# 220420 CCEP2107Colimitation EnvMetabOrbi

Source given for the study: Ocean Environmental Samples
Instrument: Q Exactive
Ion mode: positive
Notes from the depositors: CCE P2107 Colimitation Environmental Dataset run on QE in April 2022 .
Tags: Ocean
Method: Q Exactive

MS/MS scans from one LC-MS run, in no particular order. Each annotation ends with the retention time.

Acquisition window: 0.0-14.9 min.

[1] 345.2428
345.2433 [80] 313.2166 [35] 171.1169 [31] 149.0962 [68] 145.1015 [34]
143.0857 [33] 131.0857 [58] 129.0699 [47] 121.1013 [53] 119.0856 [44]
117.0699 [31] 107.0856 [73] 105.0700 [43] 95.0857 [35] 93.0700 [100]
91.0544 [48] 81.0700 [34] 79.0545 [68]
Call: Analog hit: 7-ethenyl-1,4a,7-trimethyl-6-oxo-2,3,4,8,8a,9,10,10a-octahydrophenanthrene-1-carboxylic acid | C=CC1(C)CC2CCC3C(C)(C(=O)O)CCCC3(C)C2=CC1=O | [M+H]+ | delta +28.0313 | +C2H4. So [M+H]+ of C22H32O3. The scaffold is a hypothesis. Eluted at 650 s.
Peak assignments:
- 79.0545: C6H7+
- 81.0700: C6H9+
- 91.0544: C7H7+
- 93.0700: C7H9+
- 95.0857: C7H11+
- 105.0700: C8H9+
- 107.0856: C8H11+
- 117.0699: C9H9+
- 119.0856: C9H11+
- 121.1013: C9H13+
- 129.0699: C10H9+
- 131.0857: C10H11+
- 143.0857: C11H11+
- 145.1015: C11H13+
- 149.0962: C10H13O+
- 171.1169: C13H15+
- 345.2433: C22H33O3+ (precursor)

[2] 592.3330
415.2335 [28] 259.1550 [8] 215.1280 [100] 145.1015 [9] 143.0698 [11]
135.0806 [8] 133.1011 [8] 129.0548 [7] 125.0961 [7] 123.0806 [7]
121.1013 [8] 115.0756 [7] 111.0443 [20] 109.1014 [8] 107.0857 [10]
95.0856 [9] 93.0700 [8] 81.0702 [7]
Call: Likely formula C28H46O12 ([M+NH4]+, ion C28H50NO12+). (p = 0.94). Eluted at 610 s.
Peak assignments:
- 81.0702: C6H9+
- 93.0700: C7H9+
- 95.0856: C7H11+
- 107.0857: C8H11+
- 109.1014: C8H13+
- 111.0443: C6H7O2+
- 115.0756: C6H11O2+
- 121.1013: C9H13+
- 123.0806: C8H11O+
- 125.0961: C8H13O+
- 129.0548: C6H9O3+
- 133.1011: C10H13+
- 135.0806: C9H11O+
- 143.0698: C7H11O3+
- 145.1015: C11H13+
- 215.1280: C11H19O4+
- 259.1550: C13H23O5+
- 415.2335: C21H35O8+

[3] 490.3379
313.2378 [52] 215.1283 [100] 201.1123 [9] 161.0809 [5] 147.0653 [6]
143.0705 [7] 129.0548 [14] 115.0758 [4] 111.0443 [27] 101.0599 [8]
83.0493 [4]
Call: Ion formula C25H48NO8+; adduct and structure open. (p = 0.99). Eluted at 652 s.
Peak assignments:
- 83.0493: C5H7O+
- 101.0599: C5H9O2+
- 111.0443: C6H7O2+
- 129.0548: C6H9O3+
- 143.0705: C7H11O3+
- 147.0653: C6H11O4+
- 161.0809: C7H13O4+
- 201.1123: C10H17O4+
- 215.1283: C11H19O4+
- 313.2378: C18H33O4+

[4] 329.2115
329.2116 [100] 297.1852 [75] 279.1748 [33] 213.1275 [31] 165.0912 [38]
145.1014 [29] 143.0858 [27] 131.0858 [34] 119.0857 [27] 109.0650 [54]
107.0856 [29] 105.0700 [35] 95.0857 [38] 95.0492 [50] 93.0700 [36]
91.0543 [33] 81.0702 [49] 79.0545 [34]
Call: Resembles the [M+H]+ spectrum of Gestodene (C#CC1(O)C=CC2C3CCC4=CC(=O)CCC4C3CCC21CC, m/z 311.2006); the precursor differs by +H2O. That gives C21H29O3+. The scaffold is a hypothesis. Eluted at 630 s.
Peak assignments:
- 79.0545: C6H7+
- 81.0702: C6H9+
- 91.0543: C7H7+
- 93.0700: C7H9+
- 95.0857: C7H11+
- 105.0700: C8H9+
- 107.0856: C8H11+
- 109.0650: C7H9O+
- 119.0857: C9H11+
- 131.0858: C10H11+
- 143.0858: C11H11+
- 145.1014: C11H13+
- 165.0912: C10H13O2+
- 213.1275: C15H17O+
- 329.2116: C21H29O3+ (precursor)

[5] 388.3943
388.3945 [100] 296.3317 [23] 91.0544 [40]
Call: N-Benzyldimethylstearyl ammonium, CCCCCCCCCCCCCCCCCC[N+](C)(C)Cc1ccccc1 or a close isomer (C27H50N, [M]+). Likely class: Benzene and substituted derivatives. (p = 0.97). Eluted at 779 s.
Possible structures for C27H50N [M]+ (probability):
- N-Benzyldimethylstearyl ammonium, CCCCCCCCCCCCCCCCCC[N+](C)(C)Cc1ccccc1: 97%
- none of these: 3%
Peak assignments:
- 91.0544: C7H7+
- 296.3317: C20H42N+
- 388.3945: C27H50N+ (precursor)

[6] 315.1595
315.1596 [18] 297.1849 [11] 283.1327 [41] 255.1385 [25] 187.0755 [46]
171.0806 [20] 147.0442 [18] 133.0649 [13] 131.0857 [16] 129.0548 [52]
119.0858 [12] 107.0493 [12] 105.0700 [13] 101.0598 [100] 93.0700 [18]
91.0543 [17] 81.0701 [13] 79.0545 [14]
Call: Ion formula C19H23O4+; adduct and structure open. (p = 0.98). Eluted at 608 s.
Peak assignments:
- 79.0545: C6H7+
- 81.0701: C6H9+
- 91.0543: C7H7+
- 93.0700: C7H9+
- 101.0598: C5H9O2+
- 105.0700: C8H9+
- 107.0493: C7H7O+
- 119.0858: C9H11+
- 129.0548: C6H9O3+
- 131.0857: C10H11+
- 133.0649: C9H9O+
- 147.0442: C9H7O2+
- 171.0806: C12H11O+
- 187.0755: C12H11O2+
- 255.1385: C17H19O2+
- 283.1327: C18H19O3+
- 315.1596: C19H23O4+ (precursor)

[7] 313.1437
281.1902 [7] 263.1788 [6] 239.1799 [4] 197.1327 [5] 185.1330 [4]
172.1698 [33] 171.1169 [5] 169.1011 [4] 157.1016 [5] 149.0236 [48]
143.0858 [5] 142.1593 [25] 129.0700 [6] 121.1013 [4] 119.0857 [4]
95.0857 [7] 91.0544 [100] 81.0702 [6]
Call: Likely formula C19H20O4 ([M+H]+, ion C19H21O4+). Likely class: Benzene and substituted derivatives. (p = 0.93). Eluted at 624 s.
Peak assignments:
- 81.0702: C6H9+
- 91.0544: C7H7+
- 95.0857: C7H11+
- 129.0700: C10H9+
- 143.0858: C11H11+
- 149.0236: C8H5O3+
- 157.1016: C12H13+
- 171.1169: C13H15+
- 197.1327: C15H17+

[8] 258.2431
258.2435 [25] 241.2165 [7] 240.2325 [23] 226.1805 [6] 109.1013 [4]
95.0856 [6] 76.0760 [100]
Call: Putatively Lauric isopropanolamide (C15H31NO2, [M+H]+): CCCCCCCCCCCC(=O)NCC(C)O Chain, branch and double-bond positions are not determined. (Lipids and lipid-like molecules > Fatty Acyls). Eluted at 594 s.
Peak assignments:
- 76.0760: C3H10NO+
- 95.0856: C7H11+
- 109.1013: C8H13+
- 240.2325: C15H30NO+
- 241.2165: C15H29O2+
- 258.2435: C15H32NO2+ (precursor)

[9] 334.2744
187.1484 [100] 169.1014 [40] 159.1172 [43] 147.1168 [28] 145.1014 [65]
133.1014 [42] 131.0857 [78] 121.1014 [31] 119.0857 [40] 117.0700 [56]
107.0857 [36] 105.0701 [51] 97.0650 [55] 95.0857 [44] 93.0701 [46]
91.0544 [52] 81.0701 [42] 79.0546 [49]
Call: Likely formula C21H32O2 ([M+NH4]+, ion C21H36NO2+). (p = 0.85). Eluted at 633 s.
Peak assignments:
- 79.0546: C6H7+
- 81.0701: C6H9+
- 91.0544: C7H7+
- 93.0701: C7H9+
- 95.0857: C7H11+
- 97.0650: C6H9O+
- 105.0701: C8H9+
- 107.0857: C8H11+
- 117.0700: C9H9+
- 119.0857: C9H11+
- 121.1014: C9H13+
- 131.0857: C10H11+
- 133.1014: C10H13+
- 145.1014: C11H13+
- 147.1168: C11H15+
- 159.1172: C12H15+
- 169.1014: C13H13+
- 187.1484: C14H19+
